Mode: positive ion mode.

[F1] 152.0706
over 50% at m/z 152.0704 [C8H10NO2+ precursor], 134.0599 [C8H8NO+], 111.0440 [C6H7O2+], 110.0600 [C6H8NO+].
15 to 50% at m/z 107.0855, 83.0491 [C5H7O+], 79.0542 [C6H7+], 67.0543 [C5H7+].
4 to 15% at m/z 135.0803, 135.0440 [C8H7O2+], 129.0308, 128.0188, 125.0597 [C7H9O2+], 111.9682, 111.0803, 109.0523, 107.0491 [C7H7O+], 105.0698, 97.0647 [C6H9O+], 93.0698 [C7H9+], 84.0556, 81.0699 [C6H9+].
Composition C8H10NO2+; not identified further. Estimated probability 1.00. tR 0.3 min.

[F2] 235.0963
over 50% at m/z 235.0960 [C13H15O4+ precursor], 217.0857 [C13H13O3+].
15 to 50% at m/z 211.9405, 191.0701 [C11H11O3+], 189.0909 [C12H13O2+], 185.0597 [C12H9O2+], 175.0753 [C11H11O2+], 161.0959 [C11H13O+].
4 to 15% at m/z 218.0892, 207.0652 [C11H11O4+], 193.9299, 188.9245, 174.9689, 174.0673 [C11H10O2+•].
Likely formula C13H14O4 ([M+H]+, ion C13H15O4+). Estimated probability 0.82. tR 0.3 min.

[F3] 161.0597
over 50% at m/z 161.0596 [C10H9O2+ precursor], 105.0699 [C8H9+].
15 to 50% at m/z 146.9613, 133.0647 [C9H9O+], 128.9507.
4 to 15% at m/z 148.0184, 144.0655, 138.0341, 133.1010, 131.9743, 130.0079, 126.0183, 119.0854, 117.0697 [C9H9+], 115.0543 [C9H7+], 113.9637, 111.0232, 97.0075, 91.0541 [C7H7+], 84.9596, 84.0444, 79.0542 [C6H7+].
Composition C10H9O2+; not identified further. May be an in-source fragment. Estimated probability 1.00. tR 0.3 min.

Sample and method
Instrument: Q Exactive
Run details: time: 3 weeks; extract: ethyl acetate; material: fungal culture extract; run type: medium control; method: C18 reverse phase, positive ESI, Q Exactive
Dataset: Chemical and Genetic Fungal Diversity
Accession: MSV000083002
